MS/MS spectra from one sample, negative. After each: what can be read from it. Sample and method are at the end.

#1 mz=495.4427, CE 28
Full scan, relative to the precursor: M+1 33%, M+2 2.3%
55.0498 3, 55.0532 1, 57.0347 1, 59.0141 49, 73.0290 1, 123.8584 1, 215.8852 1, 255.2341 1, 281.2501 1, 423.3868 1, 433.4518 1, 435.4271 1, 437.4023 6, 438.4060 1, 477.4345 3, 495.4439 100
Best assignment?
C31H59O4-; most likely C31H60O4 as [M-H]-. No structure assigned. Retention time: 7.0 min.
Structure candidates for C31H60O4 [M-H]-, most likely first: 2-(hydroxymethyl)-1,4-dioxacyclodotriacontan-5-one, O=C1CCCCCCCCCCCCCCCCCCCCCCCCCCCOC(CO)CO1 (4%); hentriacontanedioic acid, O=C(O)CCCCCCCCCCCCCCCCCCCCCCCCCCCCCC(=O)O (3%); none of these (93%)
Annotated peaks: 59.0141 C2H3O2-; 437.4023 C28H53O3-; 495.4439 precursor

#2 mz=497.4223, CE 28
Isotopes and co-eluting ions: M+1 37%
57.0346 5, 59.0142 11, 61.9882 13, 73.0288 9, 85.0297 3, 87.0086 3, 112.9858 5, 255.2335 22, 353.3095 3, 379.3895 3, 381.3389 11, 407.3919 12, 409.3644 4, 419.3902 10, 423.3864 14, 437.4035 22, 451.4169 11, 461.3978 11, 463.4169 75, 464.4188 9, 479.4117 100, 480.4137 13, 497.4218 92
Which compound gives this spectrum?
Composition C30H57O5-; not identified further. Retention time: 6.9 min.
Annotated peaks: 57.0346 C3H5O-; 59.0142 C2H3O2-; 73.0288 C3H5O2-; 255.2335 C16H31O2-; 381.3389 C24H45O3-; 419.3902 C28H51O2-; 423.3864 C27H51O3-; 451.4169 C29H55O3-; 479.4117 C30H55O4-; 497.4218 precursor

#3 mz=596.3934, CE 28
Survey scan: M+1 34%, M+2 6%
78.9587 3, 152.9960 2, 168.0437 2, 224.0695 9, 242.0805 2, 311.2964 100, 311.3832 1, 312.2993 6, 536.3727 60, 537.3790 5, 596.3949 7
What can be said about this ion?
LPC 20:0, C28H58NO7P, [M+HCOO]-; lysophosphatidylcholine by its class-specific fragments. Retention time: 7.1 min.
Annotated peaks: 224.0695 C7H15NO5P-; 311.2964 C20H39O2-; 536.3727 C27H55NO7P-; 596.3949 precursor

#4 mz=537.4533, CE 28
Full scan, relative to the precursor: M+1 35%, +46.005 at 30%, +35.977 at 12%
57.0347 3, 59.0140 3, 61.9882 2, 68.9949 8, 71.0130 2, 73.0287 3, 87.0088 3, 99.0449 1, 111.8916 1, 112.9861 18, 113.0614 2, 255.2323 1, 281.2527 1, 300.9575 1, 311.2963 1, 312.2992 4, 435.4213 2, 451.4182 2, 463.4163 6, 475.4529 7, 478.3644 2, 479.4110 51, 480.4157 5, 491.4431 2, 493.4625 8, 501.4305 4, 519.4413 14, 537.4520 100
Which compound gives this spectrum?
Composition C33H61O5-; not identified further. Retention time: 7.0 min.
Annotated peaks: 57.0347 C3H5O-; 59.0140 C2H3O2-; 73.0287 C3H5O2-; 87.0088 C3H3O3-; 451.4182 C29H55O3-; 463.4163 C30H55O3-; 475.4529 C32H59O2-; 479.4110 C30H55O4-; 493.4625 C32H61O3-; 501.4305 C33H57O3-; 519.4413 C33H59O4-; 537.4520 precursor

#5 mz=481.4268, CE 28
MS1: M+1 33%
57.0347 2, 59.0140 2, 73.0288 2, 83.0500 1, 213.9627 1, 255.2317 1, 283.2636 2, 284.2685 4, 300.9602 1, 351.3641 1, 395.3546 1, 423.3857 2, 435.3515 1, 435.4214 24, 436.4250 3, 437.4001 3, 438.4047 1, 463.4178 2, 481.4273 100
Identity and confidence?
Composition C30H57O4-; not identified further. Retention time: 7.0 min.
Annotated peaks: 57.0347 C3H5O-; 59.0140 C2H3O2-; 73.0288 C3H5O2-; 83.0500 C5H7O-; 283.2636 C18H35O2-; 395.3546 C25H47O3-; 423.3857 C27H51O3-; 435.4214 C29H55O2-; 437.4001 C28H53O3-; 463.4178 C30H55O3-; 481.4273 precursor

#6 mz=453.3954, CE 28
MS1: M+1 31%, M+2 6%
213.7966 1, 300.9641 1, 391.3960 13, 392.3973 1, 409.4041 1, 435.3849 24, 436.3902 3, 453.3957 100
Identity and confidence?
C28H53O4-; most likely C28H54O4 as [M-H]-. No structure assigned. Class: Fatty Acyls. Retention time: 7.0 min.
Annotated peaks: 391.3960 C27H51O-; 435.3849 C28H51O3-; 453.3957 precursor

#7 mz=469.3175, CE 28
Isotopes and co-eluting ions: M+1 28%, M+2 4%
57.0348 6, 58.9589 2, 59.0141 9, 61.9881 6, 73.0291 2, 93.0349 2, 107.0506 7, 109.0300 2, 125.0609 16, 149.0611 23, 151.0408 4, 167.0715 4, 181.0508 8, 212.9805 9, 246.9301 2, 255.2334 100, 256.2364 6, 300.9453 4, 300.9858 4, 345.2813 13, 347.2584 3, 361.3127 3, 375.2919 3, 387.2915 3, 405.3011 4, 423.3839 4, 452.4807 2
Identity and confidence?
Composition C26H45O7-; not identified further. Retention time: 7.0 min.
Annotated peaks: 57.0348 C3H5O-; 59.0141 C2H3O2-; 107.0506 C7H7O-; 125.0609 C7H9O2-; 149.0611 C9H9O2-; 167.0715 C9H11O3-; 181.0508 C9H9O4-; 255.2334 C16H31O2-; 345.2813 C23H37O2-; 405.3011 C25H41O4-

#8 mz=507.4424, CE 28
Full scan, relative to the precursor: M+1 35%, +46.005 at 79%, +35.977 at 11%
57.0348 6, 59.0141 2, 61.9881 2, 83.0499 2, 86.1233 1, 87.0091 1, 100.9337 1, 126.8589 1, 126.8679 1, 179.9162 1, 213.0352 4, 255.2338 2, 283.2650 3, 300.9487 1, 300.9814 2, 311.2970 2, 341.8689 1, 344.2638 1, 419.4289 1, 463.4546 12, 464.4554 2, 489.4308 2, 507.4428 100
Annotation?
Composition C32H59O4-; not identified further. Class: Fatty Acyls. Retention time: 7.0 min.
Annotated peaks: 57.0348 C3H5O-; 59.0141 C2H3O2-; 83.0499 C5H7O-; 87.0091 C3H3O3-; 255.2338 C16H31O2-; 283.2650 C18H35O2-; 311.2970 C20H39O2-; 463.4546 C31H59O2-; 489.4308 C32H57O3-; 507.4428 precursor

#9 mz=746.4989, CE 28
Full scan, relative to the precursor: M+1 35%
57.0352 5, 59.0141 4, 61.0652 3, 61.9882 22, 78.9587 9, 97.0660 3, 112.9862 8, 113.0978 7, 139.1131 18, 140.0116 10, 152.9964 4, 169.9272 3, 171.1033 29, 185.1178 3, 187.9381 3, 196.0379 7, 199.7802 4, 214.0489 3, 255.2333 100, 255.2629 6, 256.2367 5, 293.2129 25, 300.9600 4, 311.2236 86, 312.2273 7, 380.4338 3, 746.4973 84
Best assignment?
Composition C39H73NO10P-; not identified further. Retention time: 7.0 min.
Annotated peaks: 57.0352 C3H5O-; 59.0141 C2H3O2-; 78.9587 O3P-; 113.0978 C7H13O-; 139.1131 C9H15O-; 140.0116 C2H7NO4P-; 171.1033 C9H15O3-; 196.0379 C5H11NO5P-; 255.2333 C16H31O2-; 293.2129 C18H29O3-; 311.2236 C18H31O4-; 746.4973 precursor

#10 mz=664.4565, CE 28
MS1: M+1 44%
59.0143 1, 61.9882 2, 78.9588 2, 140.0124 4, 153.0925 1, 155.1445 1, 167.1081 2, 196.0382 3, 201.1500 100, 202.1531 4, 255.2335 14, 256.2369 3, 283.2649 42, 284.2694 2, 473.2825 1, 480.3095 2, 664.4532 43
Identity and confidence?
Composition C34H67NO9P-; not identified further. Retention time: 7.0 min.
Annotated peaks: 201.1500 C11H21O3-; 255.2335 C16H31O2-; 283.2649 C18H35O2-; 664.4532 precursor

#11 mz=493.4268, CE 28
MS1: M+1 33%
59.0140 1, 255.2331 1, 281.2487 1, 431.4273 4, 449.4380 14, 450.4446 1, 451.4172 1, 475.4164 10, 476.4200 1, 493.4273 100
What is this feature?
Composition C31H57O4-; not identified further. Retention time: 7.0 min.
Annotated peaks: 59.0140 C2H3O2-; 281.2487 C18H33O2-; 431.4273 C30H55O-; 449.4380 C30H57O2-; 475.4164 C31H55O3-; 493.4273 precursor

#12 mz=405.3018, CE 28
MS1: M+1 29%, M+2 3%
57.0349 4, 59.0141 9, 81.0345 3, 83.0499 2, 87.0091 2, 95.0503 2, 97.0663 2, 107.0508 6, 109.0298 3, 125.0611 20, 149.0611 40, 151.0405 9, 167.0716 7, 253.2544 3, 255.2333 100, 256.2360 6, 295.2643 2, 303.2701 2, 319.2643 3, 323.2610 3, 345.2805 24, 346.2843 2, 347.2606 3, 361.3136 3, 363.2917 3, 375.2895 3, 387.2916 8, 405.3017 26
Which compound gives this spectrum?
Composition C25H41O4-; not identified further. Retention time: 7.0 min.
Annotated peaks: 59.0141 C2H3O2-; 107.0508 C7H7O-; 125.0611 C7H9O2-; 149.0611 C9H9O2-; 151.0405 C8H7O3-; 167.0716 C9H11O3-; 255.2333 C16H31O2-; 345.2805 C23H37O2-; 387.2916 C25H39O3-; 405.3017 precursor

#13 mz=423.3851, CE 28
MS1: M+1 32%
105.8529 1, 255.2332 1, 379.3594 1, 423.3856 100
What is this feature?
C27H51O3-; most likely C27H52O3 as [M-H]-. No structure assigned. Retention time: 7.0 min.
Annotated peaks: 255.2332 C16H31O2-; 379.3594 C25H47O2-; 423.3856 precursor

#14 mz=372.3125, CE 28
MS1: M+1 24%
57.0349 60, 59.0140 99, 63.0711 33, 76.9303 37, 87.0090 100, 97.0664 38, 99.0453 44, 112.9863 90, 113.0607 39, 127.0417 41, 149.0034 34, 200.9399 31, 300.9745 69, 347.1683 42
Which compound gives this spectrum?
Composition C21H42NO4-; not identified further. Retention time: 6.9 min.
Structure candidates for C20H41NO2 [M+HCOO]-, most likely first: NAE 18:0, CCCCCCCCCCCCCCCCCC(=O)NCCO (7%); N,N-Dimethylsphingosine, CCCCCCCCCCCCCC=CC(O)C(CO)N(C)C (3%); none of these (90%)
Annotated peaks: 57.0349 C3H5O-; 59.0140 C2H3O2-; 87.0090 C3H3O3-; 97.0664 C6H9O-; 99.0453 C5H7O2-; 113.0607 C6H9O2-

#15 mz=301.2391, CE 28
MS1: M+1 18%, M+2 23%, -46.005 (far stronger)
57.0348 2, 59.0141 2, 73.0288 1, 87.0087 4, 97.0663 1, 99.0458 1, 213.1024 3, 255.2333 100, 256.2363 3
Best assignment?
Composition C17H33O4-; not identified further. Retention time: 7.0 min.
Annotated peaks: 87.0087 C3H3O3-; 255.2333 C16H31O2-

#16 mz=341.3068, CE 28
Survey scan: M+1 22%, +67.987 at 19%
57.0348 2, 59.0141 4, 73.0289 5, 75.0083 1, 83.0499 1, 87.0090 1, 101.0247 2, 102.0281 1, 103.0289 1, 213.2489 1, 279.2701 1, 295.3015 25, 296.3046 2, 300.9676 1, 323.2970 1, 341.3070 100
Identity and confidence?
Composition C21H41O3-; not identified further. Retention time: 7.0 min.
Annotated peaks: 57.0348 C3H5O-; 59.0141 C2H3O2-; 73.0289 C3H5O2-; 75.0083 C2H3O3-; 87.0090 C3H3O3-; 101.0247 C4H5O3-; 295.3015 C20H39O-; 323.2970 C21H39O2-; 341.3070 precursor

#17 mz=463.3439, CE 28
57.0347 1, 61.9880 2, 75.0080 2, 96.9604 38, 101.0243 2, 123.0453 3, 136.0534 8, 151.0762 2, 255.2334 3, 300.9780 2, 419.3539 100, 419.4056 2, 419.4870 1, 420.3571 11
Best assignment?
Composition C28H47O5-; not identified further. Class: Prenol lipids. Retention time: 6.9 min.
Annotated peaks: 419.3539 C27H47O3-

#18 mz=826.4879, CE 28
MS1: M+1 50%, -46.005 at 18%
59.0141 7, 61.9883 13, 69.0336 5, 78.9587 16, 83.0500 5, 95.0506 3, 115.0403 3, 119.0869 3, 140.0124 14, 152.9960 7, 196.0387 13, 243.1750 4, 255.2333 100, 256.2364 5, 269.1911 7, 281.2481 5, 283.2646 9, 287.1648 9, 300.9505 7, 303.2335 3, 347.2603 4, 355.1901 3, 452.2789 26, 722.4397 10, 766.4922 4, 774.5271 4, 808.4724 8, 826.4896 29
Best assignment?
Composition C43H73NO12P-; not identified further. Retention time: 7.0 min.
Annotated peaks: 59.0141 C2H3O2-; 78.9587 O3P-; 83.0500 C5H7O-; 140.0124 C2H7NO4P-; 152.9960 C3H6O5P-; 196.0387 C5H11NO5P-; 255.2333 C16H31O2-; 269.1911 C19H25O-; 281.2481 C18H33O2-; 283.2646 C18H35O2-; 287.1648 C18H23O3-; 452.2789 C21H43NO7P-; 722.4397 C39H65NO9P-; 826.4896 precursor

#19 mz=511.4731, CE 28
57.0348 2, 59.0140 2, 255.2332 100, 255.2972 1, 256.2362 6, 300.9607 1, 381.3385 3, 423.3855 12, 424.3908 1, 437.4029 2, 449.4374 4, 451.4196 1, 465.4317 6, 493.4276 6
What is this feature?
Composition C32H63O4-; not identified further. Retention time: 7.0 min.
Annotated peaks: 255.2332 C16H31O2-; 423.3855 C27H51O3-; 465.4317 C30H57O3-

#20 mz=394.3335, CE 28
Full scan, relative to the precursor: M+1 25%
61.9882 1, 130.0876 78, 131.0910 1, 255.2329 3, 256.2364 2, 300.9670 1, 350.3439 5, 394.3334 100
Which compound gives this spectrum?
C24H44NO3-; most likely C24H45NO3 as [M-H]-. No structure assigned. Retention time: 6.9 min.
Annotated peaks: 130.0876 C6H12NO2-; 255.2329 C16H31O2-; 350.3439 C23H44NO-; 394.3334 precursor

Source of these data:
Organism or sample type: Mus musculus
Mass spectrometer: Thermo Q Exactive HF hybrid Orbitrap
Sample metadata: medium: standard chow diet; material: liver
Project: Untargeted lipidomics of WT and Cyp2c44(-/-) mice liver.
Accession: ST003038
